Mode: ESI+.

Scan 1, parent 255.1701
(67.055,2) [C5H7+ (C8H16N2O3 lost)] (69.070,2) [C5H9+ (C8H14N2O3 lost)] (70.065,6) [C4H8N+ (C9H15NO3 lost)] (71.049,3) [C4H7O+ (C9H16N2O2 lost)] (79.054,2) [C6H7+ (C7H16N2O3 lost)]
(81.045,4) [C4H5N2+ (C9H18O3 lost)] (81.070,2) [C6H9+ (C7H14N2O3 lost)] (83.049,2) [C5H7O+ (C8H16N2O2 lost)] (87.044,13) [C4H7O2+ (C9H16N2O lost)] (89.060,8)
(93.070,2) [C7H9+ (C6H14N2O3 lost)] (95.049,2) [C6H7O+ (C7H16N2O2 lost)] (95.085,2) [C7H11+ (C6H12N2O3 lost)] (97.065,2) [C6H9O+ (C7H14N2O2 lost)] (99.044,4) [C5H7O2+ (C8H16N2O lost)]
(101.060,1) [C5H9O2+ (C8H14N2O lost)] (107.085,2) [C8H11+ (C5H12N2O3 lost)] (109.065,1) [C7H9O+ (C6H14N2O2 lost)] (112.087,4) (121.065,2) [C8H9O+ (C5H14N2O2 lost)]
(123.080,2) [C8H11O+ (C5H12N2O2 lost)] (131.085,2) [C10H11+ (C3H12N2O3 lost)] (133.086,4) (135.081,3) [C9H11O+ (C4H12N2O2 lost)] (141.055,2) [C7H9O3+ (C6H14N2 lost)]
(149.096,2) [C10H13O+ (C3H10N2O2 lost)] (167.070,5) [C9H11O3+ (C4H12N2 lost)] (173.133,3) (191.156,5) (219.150,19) [C13H19N2O+ (2 H2O lost)]
(220.152,2) (237.160,25) [C13H21N2O2+ (H2O lost)] (238.107,2) (238.164,1) (239.149,4)
(255.170,100) [precursor]
ID: Best ion formula, uncertain: C13H23N2O3+. Confidence 0.85. Eluted at 100 s.

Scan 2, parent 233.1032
(86.096,14) (97.040,4) (107.049,3) (116.071,2) (127.050,6) [C5H7N2O2+ (C6H6N2 lost)]
(139.061,100) [C5H7N4O+ (C6H6O lost)] (233.104,20) [precursor]
ID: C11H13N4O2+; most likely C11H12N4O2 as [M+H]+. No structure assigned. Confidence 0.70. Eluted at 24 s.

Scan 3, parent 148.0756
(56.965,1) (69.034,1) [C4H5O+ (C5H5N lost)] (79.054,1) [C6H7+ (C3H3NO lost)] (83.049,1) [C5H7O+ (C4H3N lost)] (84.045,1) [C4H6NO+ (C5H4 lost)]
(85.028,1) (87.044,3) (88.953,2) (89.940,1) (91.054,1) [C7H7+ (C2H3NO lost)]
(93.070,1) [C7H9+ (C2HNO lost)] (95.049,1) [C6H7O+ (C3H3N lost)] (97.008,1) (99.044,1) (103.054,3) [C8H7+ (CH3NO lost)]
(104.071,1) (105.033,9) [C7H5O+ (C2H5N lost)] (107.950,1) (120.081,8) [C8H10N+ (CO lost)] (121.065,1) [C8H9O+ (HCN lost)]
(124.015,1) (125.961,2) (130.065,13) [C9H8N+ (H2O lost)] (130.966,2) (131.049,1) [C9H7O+ (NH3 lost)]
(131.068,1) (131.085,1) (133.052,5) [C8H7NO+•] (148.076,100) [precursor]
ID: Composition C9H10NO+; not identified further. Class: Indoles and derivatives. Confidence 1.00. Eluted at 61 s.

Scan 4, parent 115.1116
(55.018,2) (55.055,38) [C4H7+ (C3H8O lost)] (56.965,12) (59.050,5) [C3H7O+ (C4H8 lost)] (69.034,14)
(69.070,100) [C5H9+ (C2H6O lost)] (70.065,5) (70.073,3) (71.029,3) (72.081,2)
(73.065,27) [C4H9O+ (C3H6 lost)] (74.931,4) (74.938,2) (85.029,4) (87.008,24)
(87.044,5) (97.028,6) (97.065,7) (97.101,3)
ID: C7H15O+; most likely C7H14O as [M+H]+. No structure assigned. Class: Organooxygen compounds. Confidence 0.90. Eluted at 92 s.

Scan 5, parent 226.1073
(55.055,8) [C4H7+ (C7H9NO4 lost)] (59.050,1) [C3H7O+ (C8H9NO3 lost)] (70.065,2) [C4H8N+ (C7H8O4 lost)] (71.049,1) (82.065,5) [C5H8N+ (C6H8O4 lost)]
(83.049,3) [C5H7O+ (C6H9NO3 lost)] (85.028,1) (87.044,1) (95.049,1) (97.029,2) [C5H5O2+ (C6H11NO2 lost)]
(99.044,1) [C5H7O2+ (C6H9NO2 lost)] (100.076,1) [C5H10NO+ (C6H6O3 lost)] (101.060,10) [C5H9O2+ (C6H7NO2 lost)] (109.029,1) [C6H5O2+ (C5H11NO2 lost)] (109.065,1) [C7H9O+ (C4H7NO3 lost)]
(122.096,1) (125.060,1) (126.055,27) [C6H8NO2+ (C5H8O2 lost)] (127.039,5) [C6H7O3+ (C5H9NO lost)] (138.091,1)
(145.049,1) (152.071,2) [C8H10NO2+ (C3H6O2 lost)] (166.086,2) [C9H12NO2+ (C2H4O2 lost)] (167.070,1) [C9H11O3+ (C2H5NO lost)] (168.102,2) [C9H14NO2+ (C2H2O2 lost)]
(179.119,1) (180.065,1) (185.012,2) (191.055,1) (203.022,5)
(207.115,2) (208.097,7) [C11H14NO3+ (H2O lost)] (208.133,1) (209.128,2) (221.033,1)
(226.107,100) [precursor]
ID: Composition C11H16NO4+; not identified further. Confidence 1.00. Eluted at 43 s.

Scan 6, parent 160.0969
(55.055,2) (57.034,2) (69.034,3) (71.049,4) (72.937,4)
(73.029,3) (81.070,4) (85.029,2) (86.060,6) [C4H8NO+ (C3H6O2 lost)] (87.044,2)
(90.948,3) (95.085,3) (97.028,3) (97.065,35) [C6H9O+ (CH5NO2 lost)] (98.068,5)
(100.076,100) [C5H10NO+ (C2H4O2 lost)] (101.060,3) (101.079,3) (113.023,4) (113.060,5) [C6H9O2+ (CH5NO lost)]
(113.964,23) (123.081,3) (130.123,3) (131.974,10) (141.091,13)
(142.095,2) (142.123,4)
ID: C7H14NO3+; most likely C7H13NO3 as [M+H]+. No structure assigned. Confidence 0.93. Eluted at 35 s.
Candidates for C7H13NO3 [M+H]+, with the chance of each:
  C2:0 N-Acyl 5-aminovaleric acid, CC(=O)NCCCCC(=O)O 0.10
  none of these 0.90

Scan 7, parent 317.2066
(70.065,5) [C4H8N+] (82.065,6) [C5H8N+] (84.081,100) [C5H10N+] (85.028,4) (87.044,6) [C4H7O2+]
(98.096,15) [C6H12N+] (99.044,4) (128.071,45) [C6H10NO2+ (C9H19NO3 lost)] (129.102,5) [C6H13N2O+ (C9H16O4 lost)] (130.086,46) [C6H12NO2+ (C9H17NO3 lost)]
(140.070,5) [C7H10NO2+ (C8H19NO3 lost)] (141.090,3) (142.086,30) [C7H12NO2+ (C8H17NO3 lost)] (147.113,15) [C6H15N2O2+ (C9H14O3 lost)] (173.129,2)
(186.076,17) [C8H12NO4+ (C7H17NO lost)] (203.102,23) [C8H15N2O4+ (C7H14O lost)] (254.175,4) (317.207,27) [precursor]
ID: C15H29N2O5+; most likely C15H28N2O5 as [M+H]+. No structure assigned. Class: Carboxylic acids and derivatives. Confidence 0.86. Eluted at 67 s.

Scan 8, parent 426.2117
(73.029,12) [C3H5O2+] (99.926,2) (104.107,3) (111.038,2) (123.044,3)
(137.060,2) (150.078,2) (167.070,100) [C9H11O3+] (168.075,3) (184.073,5)
(191.071,3) (225.109,10) (246.993,3) (313.105,4) (345.134,18) [C19H21O6+ (C2H11NO2 lost)]
ID: C21H32NO8+; most likely C21H28O8 as [M+NH4]+. No structure assigned. Confidence 0.92. Eluted at 76 s.

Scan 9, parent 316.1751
(69.034,3) (93.070,2) (105.070,3) (107.085,2) (119.085,3)
(121.101,2) (131.085,6) [C10H11+ (C5H15NO6 lost)] (133.101,7) [C10H13+ (C5H13NO6 lost)] (143.085,14) [C11H11+ (C4H15NO6 lost)] (145.101,7) [C11H13+ (C4H13NO6 lost)]
(147.117,2) (149.060,4) (153.091,2) (161.096,4) (161.132,8) [C12H17+ (C3H9NO6 lost)]
(171.117,44) [C13H15+ (C2H11NO6 lost)] (172.120,3) (173.132,6) [C13H17+ (C2H9NO6 lost)] (189.091,19) [C12H13O2+ (C3H13NO4 lost)] (189.127,25) [C13H17O+ (C2H9NO5 lost)]
(191.107,3) (199.112,13) [C14H15O+ (CH11NO5 lost)] (201.127,10) [C14H17O+ (CH9NO5 lost)] (207.138,11) [C13H19O2+ (C2H7NO4 lost)] (217.122,100) [C14H17O2+ (CH9NO4 lost)]
(218.125,7) (219.138,4) [C14H19O2+ (CH7NO4 lost)] (227.107,5) [C15H15O2+ (H11NO4 lost)] (235.133,25) [C14H19O3+ (CH7NO3 lost)] (245.117,24) [C15H17O3+ (H9NO3 lost)]
(263.127,18) [C15H19O4+ (2 H2O + NH3 lost)] (281.138,81) [C15H21O5+ (H2O + NH3 lost)] (282.141,7) (299.148,40) [C15H23O6+ (NH3 lost)] (300.152,3)
(316.175,7) [precursor]
ID: C15H26NO6+; most likely C15H22O6 as [M+NH4]+. No structure assigned. Confidence 0.98. Eluted at 104 s.

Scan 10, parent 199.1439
(71.049,6) [C4H7O+ (C6H12N2O lost)] (74.097,12) [C4H12N+ (C6H7NO2 lost)] (81.045,7) [C4H5N2+ (C6H14O2 lost)] (82.053,5) (83.060,8) [C4H7N2+ (C6H12O2 lost)]
(85.028,18) [C4H5O2+ (C6H14N2 lost)] (93.070,12) [C7H9+ (C3H10N2O2 lost)] (95.049,21) [C6H7O+ (C4H12N2O lost)] (97.065,6) [C6H9O+ (C4H10N2O lost)] (99.044,15) [C5H7O2+ (C5H12N2 lost)]
(99.080,5) [C6H11O+ (C4H8N2O lost)] (107.085,6) [C8H11+ (C2H8N2O2 lost)] (109.065,8) [C7H9O+ (C3H10N2O lost)] (111.044,7) [C6H7O2+ (C4H12N2 lost)] (111.080,8) [C7H11O+ (C3H8N2O lost)]
(121.065,6) [C8H9O+ (C2H10N2O lost)] (123.044,21) (127.039,7) (128.951,18) (135.080,19) [C9H11O+ (CH8N2O lost)]
(135.945,6) (136.075,5) [C8H10NO+ (C2H9NO lost)] (139.075,19) [C8H11O2+ (C2H8N2 lost)] (140.047,6) (145.050,7)
(146.961,11) (153.091,10) [C9H13O2+ (CH6N2 lost)] (158.961,8) (163.075,13) (163.123,24) [C10H15N2+ (2 H2O lost)]
(180.122,10) (181.086,14) (181.134,76) [C10H17N2O+ (H2O lost)] (182.044,5) (182.081,5)
(199.144,100) [precursor]
ID: Composition C10H19N2O2+; not identified further. Confidence 0.96. Eluted at 44 s.

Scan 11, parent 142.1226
(55.018,4) (55.055,5) [C4H7+ (C4H9NO lost)] (56.943,6) (56.965,11) (57.034,6) [C3H5O+ (C5H11N lost)]
(67.055,4) (69.034,8) [C4H5O+ (C4H11N lost)] (69.070,25) [C5H9+ (C3H7NO lost)] (71.049,18) [C4H7O+ (C4H9N lost)] (71.086,100) [C5H11+ (C3H5NO lost)]
(72.937,14) (73.065,10) [C4H9O+ (C4H7N lost)] (79.018,24) (81.070,7) [C6H9+ (C2H7NO lost)] (85.029,3)
(85.065,9) [C5H9O+ (C3H7N lost)] (88.023,14) (90.948,7) (95.049,6) (95.085,7) [C7H11+ (CH5NO lost)]
(97.028,7) (97.065,21) [C6H9O+ (C2H7N lost)] (97.101,5) [C7H13+ (CH3NO lost)] (99.080,46) [C6H11O+ (C2H5N lost)] (107.085,9) [C8H11+ (H2O + NH3 lost)]
(110.012,4) (113.096,5) [C7H13O+ (CH3N lost)] (113.964,35) (115.039,4) (116.986,4)
(119.018,5) (120.024,10) (125.023,15) (125.060,5) (125.096,8) [C8H13O+ (NH3 lost)]
(131.974,14)
ID: Composition C8H16NO+; not identified further. Possibly formed in the source. Confidence 0.99. Eluted at 88 s.

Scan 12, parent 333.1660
(71.049,3) (72.081,35) [C4H10N+] (86.096,2) (98.060,17) [C5H8NO+] (99.044,5) [C5H7O2+]
(101.023,3) (116.071,16) [C5H10NO2+] (117.055,2) (134.081,100) [C5H12NO3+ (C9H13NO4 lost)] (135.084,2)
(144.081,2) (149.060,9) [C9H9O2+ (C5H16N2O5 lost)] (154.086,6) [C8H12NO2+ (C6H13NO5 lost)] (172.097,30) [C8H14NO3+ (C6H11NO4 lost)] (200.092,5) [C9H14NO4+ (C5H11NO3 lost)]
(297.144,3) (315.154,6) [C14H23N2O6+ (H2O lost)]
ID: C14H25N2O7+; most likely C14H24N2O7 as [M+H]+. No structure assigned. Confidence 0.98. Eluted at 64 s.

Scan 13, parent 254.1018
(55.055,9) [C4H7+ (C8H9NO5 lost)] (59.050,5) [C3H7O+ (C9H9NO4 lost)] (70.065,3) (73.029,4) (81.034,3)
(83.049,5) [C5H7O+ (C7H9NO4 lost)] (87.044,100) [C4H7O2+ (C8H9NO3 lost)] (89.060,4) [C4H9O2+ (C8H7NO3 lost)] (101.060,19) [C5H9O2+ (C7H7NO3 lost)] (103.039,4)
(109.028,6) [C6H5O2+ (C6H11NO3 lost)] (112.039,4) [C5H6NO2+ (C7H10O3 lost)] (127.039,3) (130.086,2) (131.070,13) [C6H11O3+ (C6H5NO2 lost)]
(140.034,53) [C6H6NO3+ (C6H10O2 lost)] (151.096,3) (154.050,59) [C7H8NO3+ (C5H8O2 lost)] (219.123,12) (236.126,4)
(237.131,2) (254.102,11) [precursor]
ID: Composition C12H16NO5+; not identified further. Confidence 0.99. Eluted at 64 s.

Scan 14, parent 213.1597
(81.045,8) [C4H5N2+ (C7H16O2 lost)] (82.053,5) (83.060,8) [C4H7N2+ (C7H14O2 lost)] (95.060,3) [C5H7N2+ (C6H14O2 lost)] (107.049,3) [C7H7O+ (C4H14N2O lost)]
(111.055,4) [C5H7N2O+ (C6H14O lost)] (140.047,3) (155.070,4) (163.039,3) (167.070,3)
(177.139,26) [C11H17N2+ (2 H2O lost)] (178.142,1) (194.137,2) (195.149,68) [C11H19N2O+ (H2O lost)] (196.153,4)
(213.160,100) [precursor]
ID: Composition C11H21N2O2+; not identified further. Confidence 0.99. Eluted at 97 s.

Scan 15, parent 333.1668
(55.055,3) (72.081,51) [C4H10N+] (86.096,13) [C5H12N+] (98.060,19) [C5H8NO+] (99.044,5) [C5H7O2+]
(101.023,4) (116.071,15) [C5H10NO2+] (117.055,3) (134.081,100) [C5H12NO3+ (C9H13NO4 lost)] (135.084,3)
(149.060,14) [C9H9O2+ (C5H16N2O5 lost)] (154.086,6) [C8H12NO2+ (C6H13NO5 lost)] (167.070,2) (172.097,34) [C8H14NO3+ (C6H11NO4 lost)] (172.133,3)
(185.165,9) [C10H21N2O+ (C4H4O6 lost)] (189.043,3) (200.092,3) (213.160,3) (297.144,3)
(315.155,11) [C14H23N2O6+ (H2O lost)]
ID: C14H25N2O7+; most likely C14H24N2O7 as [M+H]+. No structure assigned. Confidence 0.98. Eluted at 41 s.

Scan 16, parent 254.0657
(87.044,20) [C4H7O2+ (C7H5NO4 lost)] (118.065,20) [C8H8N+ (C3H4O6 lost)] (120.081,5) [C8H10N+ (C3H2O6 lost)] (131.070,3) (136.040,2)
(136.076,2) (137.046,3) (150.055,5) [C8H8NO2+ (C3H4O4 lost)] (154.050,3) (161.071,3)
(162.055,10) [C9H8NO2+ (C2H4O4 lost)] (164.034,4) [C8H6NO3+ (C3H6O3 lost)] (164.071,2) (172.040,2) (194.045,8) [C9H8NO4+ (C2H4O2 lost)]
(207.077,3) (208.061,87) [C10H10NO4+ (CH2O2 lost)] (209.064,4) (226.017,3) (236.055,3)
(254.066,100) [precursor]
ID: C11H12NO6+; most likely C11H11NO6 as [M+H]+. No structure assigned. Confidence 0.80. Eluted at 25 s.

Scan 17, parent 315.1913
(70.065,3) [C4H8N+] (72.081,4) [C4H10N+] (86.096,6) [C5H12N+] (87.044,8) [C4H7O2+] (89.060,4) [C4H9O2+]
(99.044,2) [C5H7O2+] (101.060,2) [C5H9O2+] (102.091,4) [C5H12NO+] (103.039,4) [C4H7O3+] (105.034,4) [C7H5O+]
(116.071,6) [C5H10NO2+ (C10H17NO3 lost)] (149.060,23) [C9H9O2+ (C6H18N2O3 lost)] (161.060,3) [C10H9O2+ (C5H18N2O3 lost)] (171.149,2) [C9H19N2O+ (C6H8O4 lost)] (173.128,4) [C8H17N2O2+ (C7H10O3 lost)]
(175.097,2) [C8H15O4+ (C7H12N2O lost)] (177.139,2) [C11H17N2+ (C4H10O5 lost)] (199.180,2) [C11H23N2O+ (C4H4O4 lost)] (210.091,2) (211.097,2) [C11H15O4+ (C4H12N2O lost)]
(219.149,6) [C13H19N2O+ (C2H8O4 lost)] (224.107,2) (233.165,2) [C14H21N2O+ (CH6O4 lost)] (237.160,8) [C13H21N2O2+ (C2H6O3 lost)] (238.085,3)
(249.160,2) [C14H21N2O2+ (CH6O3 lost)] (251.175,2) [C14H23N2O2+ (CH2O2 + H2O lost)] (252.102,5) (255.101,2) (261.160,8) [C15H21N2O2+ (3 H2O lost)]
(267.170,2) [C14H23N2O3+ (CH4O2 lost)] (268.097,3) (279.170,10) [C15H23N2O3+ (2 H2O lost)] (283.097,5) (297.181,12) [C15H25N2O4+ (H2O lost)]
(315.191,100) [precursor]
ID: Composition C15H27N2O5+; not identified further. Confidence 0.96. Eluted at 89 s.

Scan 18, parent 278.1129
(55.055,1) [C4H7+] (70.065,3) [C4H8N+] (83.049,3) [C5H7O+ (C8H9N3O3 lost)] (95.049,3) [C6H7O+ (C7H9N3O3 lost)] (97.065,1)
(99.044,7) [C5H7O2+ (C8H9N3O2 lost)] (101.060,4) [C5H9O2+ (C8H7N3O2 lost)] (107.086,6) [C8H11+ (C5H5N3O4 lost)] (109.065,3) [C7H9O+ (C6H7N3O3 lost)] (109.101,4) [C8H13+ (C5H3N3O4 lost)]
(120.044,6) [C7H6NO+ (C6H10N2O3 lost)] (125.096,1) (127.076,2) [C7H11O2+ (C6H5N3O2 lost)] (132.080,3) [C9H10N+ (C4H6N2O4 lost)] (139.076,1) [C8H11O2+ (C5H5N3O2 lost)]
(141.066,16) [C6H9N2O2+ (C7H7NO2 lost)] (149.023,2) [C8H5O3+ (C5H11N3O lost)] (149.096,8) [C10H13O+ (C3H3N3O3 lost)] (150.054,2) [C8H8NO2+ (C5H8N2O2 lost)] (153.090,2) [C9H13O2+ (C4H3N3O2 lost)]
(163.919,1) (176.071,5) [C10H10NO2+ (C3H6N2O2 lost)] (179.107,3) [C11H15O2+ (C2HN3O2 lost)] (181.930,1) (197.117,3)
(207.102,3) [C12H15O3+ (CHN3O lost)] (207.138,11) (225.112,4) (225.148,3) (227.024,2)
(232.109,10) [C12H14N3O2+ (CH2O2 lost)] (243.122,3) (245.033,2) (260.103,36) [C13H14N3O3+ (H2O lost)] (261.106,2)
(278.113,100) [precursor]
ID: Precursor ion composition C13H16N3O4+; no structure assigned. Eluted at 87 s.

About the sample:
Source given for the study: environmental samples
Acquired on: Q Exactive
Preparation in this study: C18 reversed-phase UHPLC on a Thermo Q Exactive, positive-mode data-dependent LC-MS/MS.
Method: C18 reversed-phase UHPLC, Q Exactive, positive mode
Project: EMP 500 Metabolomics
